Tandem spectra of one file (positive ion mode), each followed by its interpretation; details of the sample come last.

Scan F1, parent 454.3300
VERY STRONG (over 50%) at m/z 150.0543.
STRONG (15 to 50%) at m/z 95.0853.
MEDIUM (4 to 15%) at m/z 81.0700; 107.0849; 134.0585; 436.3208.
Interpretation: C29H44NO3+; most likely C29H43NO3 as [M+H]+. No structure assigned. Estimated probability 0.90. RT 13.6 min.
Peaks:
m/z 81.0700 C6H9+
m/z 95.0853 C7H11+
m/z 107.0849 C8H11+
m/z 134.0585 C8H8NO+
m/z 150.0543 C8H8NO2+
m/z 436.3208 C29H42NO2+ loss of H2O

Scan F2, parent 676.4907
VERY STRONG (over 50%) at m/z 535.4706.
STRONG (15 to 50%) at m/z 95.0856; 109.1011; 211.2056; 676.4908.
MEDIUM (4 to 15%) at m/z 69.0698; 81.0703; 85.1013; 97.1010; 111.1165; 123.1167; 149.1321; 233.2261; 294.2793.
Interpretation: Level 3: PE 31:1 | C36H70NO8P | [M+H]+. RT 22.8 min.
Peaks:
m/z 69.0698 C5H9+
m/z 81.0703 C6H9+
m/z 85.1013 C6H13+
m/z 95.0856 C7H11+
m/z 97.1010 C7H13+
m/z 109.1011 C8H13+
m/z 111.1165 C8H15+
m/z 123.1167 C9H15+
m/z 149.1321 C11H17+
m/z 211.2056 C14H27O+
m/z 233.2261 C17H29+
m/z 294.2793 C19H36NO+
m/z 535.4706 C34H63O4+
m/z 676.4908 precursor

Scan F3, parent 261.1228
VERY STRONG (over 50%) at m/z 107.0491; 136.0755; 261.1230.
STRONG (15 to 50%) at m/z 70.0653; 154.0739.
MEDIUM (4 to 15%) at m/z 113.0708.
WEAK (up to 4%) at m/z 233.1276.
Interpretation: Tentative: cyclo(tyrosyl-prolyl) (C14H16N2O3, [M+H]+), O=C1C(Cc2ccc(O)cc2)N=C(O)C2CCCN12, or a close isomer. RT 1.1 min.
Peaks:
m/z 70.0653 C4H8N+
m/z 107.0491 C7H7O+
m/z 113.0708 C5H9N2O+
m/z 136.0755 C8H10NO+
m/z 233.1276 C13H17N2O2+ loss of CO
m/z 261.1230 precursor

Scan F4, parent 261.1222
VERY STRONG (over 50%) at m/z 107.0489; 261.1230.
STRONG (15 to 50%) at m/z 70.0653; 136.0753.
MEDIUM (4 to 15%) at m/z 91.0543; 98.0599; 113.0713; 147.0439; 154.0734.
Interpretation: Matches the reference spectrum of cyclo(tyrosyl-prolyl). Formula C14H16N2O3, ion [M+H]+, structure O=C1C(Cc2ccc(O)cc2)N=C(O)C2CCCN12. RT 1.8 min.
Peaks:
m/z 70.0653 C4H8N+ pyrrolinium (proline/pyrrolidine immonium)
m/z 98.0599 C5H8NO+
m/z 107.0489 C7H7O+ hydroxybenzyl
m/z 113.0713 C5H9N2O+
m/z 136.0753 C8H10NO+ tyrosine immonium
m/z 147.0439 C9H7O2+
m/z 261.1230 precursor

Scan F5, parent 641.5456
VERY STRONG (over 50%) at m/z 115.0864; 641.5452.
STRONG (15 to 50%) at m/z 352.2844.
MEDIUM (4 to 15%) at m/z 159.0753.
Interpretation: Composition C37H73N2O6+; not identified further. Another ion of the same compound would help confirm this. Estimated probability 0.95. RT 19.7 min.
Peaks:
m/z 115.0864 C5H11N2O+
m/z 159.0753 C6H11N2O3+
m/z 352.2844 C21H38NO3+
m/z 641.5452 precursor

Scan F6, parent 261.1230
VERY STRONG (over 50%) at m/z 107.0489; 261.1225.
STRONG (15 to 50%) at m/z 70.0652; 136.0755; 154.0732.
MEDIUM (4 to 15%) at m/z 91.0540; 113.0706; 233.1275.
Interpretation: Level 3: C14H16N2O3 | [M+H]+ | cyclo(tyrosyl-prolyl) or isomer | O=C1C(Cc2ccc(O)cc2)N=C(O)C2CCCN12. RT 1.0 min.
Peaks:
m/z 70.0652 C4H8N+
m/z 91.0540 C7H7+
m/z 107.0489 C7H7O+
m/z 113.0706 C5H9N2O+
m/z 136.0755 C8H10NO+
m/z 233.1275 C13H17N2O2+ loss of CO
m/z 261.1225 precursor

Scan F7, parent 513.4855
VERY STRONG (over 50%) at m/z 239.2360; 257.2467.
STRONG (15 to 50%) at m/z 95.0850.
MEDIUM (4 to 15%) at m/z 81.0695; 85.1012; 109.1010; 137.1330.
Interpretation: Composition C32H65O4+; not identified further. Estimated probability 1.00. RT 16.0 min.
Peaks:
m/z 81.0695 C6H9+
m/z 85.1012 C6H13+
m/z 95.0850 C7H11+
m/z 109.1010 C8H13+
m/z 137.1330 C10H17+
m/z 239.2360 C16H31O+
m/z 257.2467 C16H33O2+

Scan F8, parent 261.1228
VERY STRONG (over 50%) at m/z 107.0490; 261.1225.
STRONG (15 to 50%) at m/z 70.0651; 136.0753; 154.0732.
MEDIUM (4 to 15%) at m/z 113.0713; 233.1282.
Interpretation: C14H16N2O3, seen as [M+H]+. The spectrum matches cyclo(tyrosyl-prolyl), O=C1C(Cc2ccc(O)cc2)N=C(O)C2CCCN12 (MSI level 2). RT 1.3 min.
Peaks:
m/z 70.0651 C4H8N+ pyrrolinium (proline/pyrrolidine immonium)
m/z 107.0490 C7H7O+ hydroxybenzyl
m/z 113.0713 C5H9N2O+
m/z 136.0753 C8H10NO+ tyrosine immonium
m/z 233.1282 C13H17N2O2+ loss of CO
m/z 261.1225 precursor

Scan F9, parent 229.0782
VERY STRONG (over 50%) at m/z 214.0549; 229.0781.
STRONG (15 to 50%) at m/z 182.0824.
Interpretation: C13H13N2S+; most likely C13H12N2S as [M+H]+. No structure assigned. Estimated probability 0.94. RT 6.1 min.
Ranked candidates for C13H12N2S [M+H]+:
10-methyl-3-phenothiazinamine, CN1c2ccccc2Sc2cc(N)ccc21, p=18%
other, p=82%

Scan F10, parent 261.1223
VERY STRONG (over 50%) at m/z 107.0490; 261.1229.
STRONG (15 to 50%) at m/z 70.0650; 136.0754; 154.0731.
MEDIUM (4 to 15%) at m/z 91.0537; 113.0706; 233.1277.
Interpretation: Level 3: C14H16N2O3 | [M+H]+ | cyclo(tyrosyl-prolyl) or isomer | O=C1C(Cc2ccc(O)cc2)N=C(O)C2CCCN12. RT 1.8 min.
Peaks:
m/z 70.0650 C4H8N+
m/z 91.0537 C7H7+
m/z 107.0490 C7H7O+
m/z 113.0706 C5H9N2O+
m/z 136.0754 C8H10NO+
m/z 233.1277 C13H17N2O2+ loss of CO
m/z 261.1229 precursor

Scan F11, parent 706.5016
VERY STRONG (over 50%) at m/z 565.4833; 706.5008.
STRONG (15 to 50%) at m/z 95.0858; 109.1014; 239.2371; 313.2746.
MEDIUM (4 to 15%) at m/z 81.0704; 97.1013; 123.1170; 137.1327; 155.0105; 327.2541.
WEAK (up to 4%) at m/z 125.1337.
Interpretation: Composition C37H73NO9P+; not identified further. Estimated probability 0.94. RT 22.7 min.
Peaks:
m/z 81.0704 C6H9+
m/z 95.0858 C7H11+
m/z 97.1013 C7H13+
m/z 109.1014 C8H13+
m/z 123.1170 C9H15+
m/z 125.1337 C9H17+
m/z 137.1327 C10H17+
m/z 155.0105 C3H8O5P+
m/z 239.2371 C16H31O+
m/z 313.2746 C19H37O3+
m/z 327.2541 C19H35O4+
m/z 565.4833 C35H65O5+
m/z 706.5008 precursor

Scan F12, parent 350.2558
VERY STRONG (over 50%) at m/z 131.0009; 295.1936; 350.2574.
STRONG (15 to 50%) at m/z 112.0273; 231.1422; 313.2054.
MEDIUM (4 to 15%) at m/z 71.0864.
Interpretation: Unassigned. RT 14.8 min.

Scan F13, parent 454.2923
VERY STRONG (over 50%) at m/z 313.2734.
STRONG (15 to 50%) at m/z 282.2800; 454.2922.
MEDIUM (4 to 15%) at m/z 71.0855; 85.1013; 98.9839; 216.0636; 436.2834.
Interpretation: Fragments are those of a lysophosphatidylethanolamine. Mass fits LPE 16:0, C21H44NO7P, as [M+H]+. RT 11.7 min.
Peaks:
m/z 71.0855 C5H11+
m/z 85.1013 C6H13+
m/z 98.9839 H4O4P+
m/z 282.2800 C18H36NO+
m/z 313.2734 C19H37O3+
m/z 436.2834 C21H43NO6P+ loss of H2O
m/z 454.2922 precursor

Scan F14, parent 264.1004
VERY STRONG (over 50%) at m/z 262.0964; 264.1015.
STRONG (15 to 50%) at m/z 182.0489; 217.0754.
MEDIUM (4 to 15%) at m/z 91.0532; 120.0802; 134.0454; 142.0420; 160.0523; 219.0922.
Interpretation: Not annotated. RT 4.6 min.

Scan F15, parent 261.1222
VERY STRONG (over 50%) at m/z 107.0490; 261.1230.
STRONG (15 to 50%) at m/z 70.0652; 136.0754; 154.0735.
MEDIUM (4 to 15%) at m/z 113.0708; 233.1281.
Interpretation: [M+H]+ of C14H16N2O3. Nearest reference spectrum cyclo(tyrosyl-prolyl), O=C1C(Cc2ccc(O)cc2)N=C(O)C2CCCN12; the fit is partial, so an isomer is as likely. RT 1.6 min.
Peaks:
m/z 70.0652 C4H8N+
m/z 107.0490 C7H7O+
m/z 113.0708 C5H9N2O+
m/z 136.0754 C8H10NO+
m/z 233.1281 C13H17N2O2+ loss of CO
m/z 261.1230 precursor

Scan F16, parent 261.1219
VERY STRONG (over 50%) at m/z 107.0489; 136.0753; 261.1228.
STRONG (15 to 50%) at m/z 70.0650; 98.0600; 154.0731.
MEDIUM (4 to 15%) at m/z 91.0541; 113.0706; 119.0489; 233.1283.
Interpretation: [M+H]+, C14H16N2O3, C1CCC2C(O)=NC(Cc3ccc(O)cc3)C(=O)N12, cyclo(tyrosyl-prolyl) [level 2]. RT 2.1 min.
Peaks:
m/z 70.0650 C4H8N+ pyrrolinium (proline/pyrrolidine immonium)
m/z 91.0541 C7H7+ benzyl/tropylium
m/z 98.0600 C5H8NO+
m/z 107.0489 C7H7O+ hydroxybenzyl
m/z 113.0706 C5H9N2O+
m/z 119.0489 C8H7O+
m/z 136.0753 C8H10NO+ tyrosine immonium
m/z 233.1283 C13H17N2O2+ loss of CO
m/z 261.1228 precursor

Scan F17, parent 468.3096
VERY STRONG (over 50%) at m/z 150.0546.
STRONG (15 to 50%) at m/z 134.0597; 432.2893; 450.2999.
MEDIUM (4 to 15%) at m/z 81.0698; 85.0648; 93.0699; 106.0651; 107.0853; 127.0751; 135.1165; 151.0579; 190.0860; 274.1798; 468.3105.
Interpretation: C29H42NO4+; most likely C29H41NO4 as [M+H]+. No structure assigned. Estimated probability 0.90. RT 13.2 min.
Peaks:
m/z 81.0698 C6H9+
m/z 85.0648 C5H9O+
m/z 93.0699 C7H9+
m/z 106.0651 C7H8N+
m/z 107.0853 C8H11+
m/z 127.0751 C7H11O2+
m/z 134.0597 C8H8NO+
m/z 135.1165 C10H15+
m/z 150.0546 C8H8NO2+
m/z 190.0860 C11H12NO2+
m/z 274.1798 C17H24NO2+
m/z 432.2893 C29H38NO2+ loss of 2 H2O
m/z 450.2999 C29H40NO3+ loss of H2O
m/z 468.3105 precursor
Ranked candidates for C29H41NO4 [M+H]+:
Xanthomonic acid, CC(=CCCC(C)=CCc1cc(C(=O)O)ccc1N)CCC=C(C)CCC=C(C)CCC(=O)O, p=48%
other, p=52%

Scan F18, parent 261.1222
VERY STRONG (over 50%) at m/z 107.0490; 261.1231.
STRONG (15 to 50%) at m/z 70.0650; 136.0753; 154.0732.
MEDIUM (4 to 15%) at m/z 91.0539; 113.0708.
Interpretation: Level 3: C14H16N2O3 | [M+H]+ | cyclo(tyrosyl-prolyl) or isomer | O=C1C(Cc2ccc(O)cc2)N=C(O)C2CCCN12. RT 1.8 min.
Peaks:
m/z 70.0650 C4H8N+
m/z 91.0539 C7H7+
m/z 107.0490 C7H7O+
m/z 113.0708 C5H9N2O+
m/z 136.0753 C8H10NO+
m/z 261.1231 precursor

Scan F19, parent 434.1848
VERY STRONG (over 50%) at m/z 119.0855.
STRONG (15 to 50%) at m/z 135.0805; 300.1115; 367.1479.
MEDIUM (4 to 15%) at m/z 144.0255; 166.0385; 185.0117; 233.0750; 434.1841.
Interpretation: Not annotated. RT 10.2 min.

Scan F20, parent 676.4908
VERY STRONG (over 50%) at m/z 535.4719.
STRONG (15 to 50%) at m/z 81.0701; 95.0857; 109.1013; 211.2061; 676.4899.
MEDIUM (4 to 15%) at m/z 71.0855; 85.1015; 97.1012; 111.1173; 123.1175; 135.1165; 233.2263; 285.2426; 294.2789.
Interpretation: [M+H]+ of PE 31:1, C36H70NO8P (rule-based lipid annotation). RT 22.8 min.
Peaks:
m/z 71.0855 C5H11+
m/z 81.0701 C6H9+
m/z 85.1015 C6H13+
m/z 95.0857 C7H11+
m/z 97.1012 C7H13+
m/z 109.1013 C8H13+
m/z 111.1173 C8H15+
m/z 123.1175 C9H15+
m/z 135.1165 C10H15+
m/z 211.2061 C14H27O+
m/z 233.2263 C17H29+
m/z 285.2426 C17H33O3+
m/z 294.2789 C19H36NO+
m/z 535.4719 C34H63O4+
m/z 676.4899 precursor

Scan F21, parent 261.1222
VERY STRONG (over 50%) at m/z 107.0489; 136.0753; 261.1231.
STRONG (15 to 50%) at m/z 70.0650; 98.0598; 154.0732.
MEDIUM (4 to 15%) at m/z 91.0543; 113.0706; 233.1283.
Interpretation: cyclo(tyrosyl-prolyl), C14H16N2O3, [M+H]+, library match (level 2). SMILES O=C1C(Cc2ccc(O)cc2)N=C(O)C2CCCN12. RT 2.1 min.
Peaks:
m/z 70.0650 C4H8N+ pyrrolinium (proline/pyrrolidine immonium)
m/z 98.0598 C5H8NO+
m/z 107.0489 C7H7O+ hydroxybenzyl
m/z 113.0706 C5H9N2O+
m/z 136.0753 C8H10NO+ tyrosine immonium
m/z 233.1283 C13H17N2O2+ loss of CO
m/z 261.1231 precursor

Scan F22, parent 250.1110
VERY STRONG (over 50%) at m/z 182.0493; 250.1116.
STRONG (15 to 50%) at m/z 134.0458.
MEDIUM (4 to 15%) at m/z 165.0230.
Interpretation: C11H16N5S+; most likely C11H15N5S as [M+H]+. No structure assigned. Class: Imidazopyrimidines. Estimated probability 0.97. RT 7.2 min.
Peaks:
m/z 134.0458 C5H4N5+
m/z 165.0230 C6H5N4S+ loss of C5H11N
m/z 182.0493 C6H8N5S+ loss of C5H8
m/z 250.1116 precursor
Ranked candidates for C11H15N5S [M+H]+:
N-(3-methylbut-2-enyl)-2-methylsulfanyl-7H-purin-6-amine, CSc1nc(NCC=C(C)C)c2[nH]cnc2n1, p=34%
other, p=66%

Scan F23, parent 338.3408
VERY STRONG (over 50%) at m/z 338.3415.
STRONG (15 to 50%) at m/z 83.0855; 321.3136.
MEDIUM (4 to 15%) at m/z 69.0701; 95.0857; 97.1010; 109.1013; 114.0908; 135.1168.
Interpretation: C22H43NO, [M+H]+: FA 22:1 amide or an isomer (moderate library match). The chain is known only by its carbons and double bonds. RT 17.9 min.
Peaks:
m/z 69.0701 C5H9+
m/z 83.0855 C6H11+
m/z 95.0857 C7H11+
m/z 97.1010 C7H13+
m/z 109.1013 C8H13+
m/z 114.0908 C6H12NO+
m/z 135.1168 C10H15+
m/z 321.3136 C22H41O+ loss of NH3
m/z 338.3415 precursor

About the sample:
Organism or sample type: Burkholderia multivorans
Instrument: impact II
Extract: ethyl acetate
Time: 24 h
Treatment: untreated control
Strain: CF1
Medium: LB
Study: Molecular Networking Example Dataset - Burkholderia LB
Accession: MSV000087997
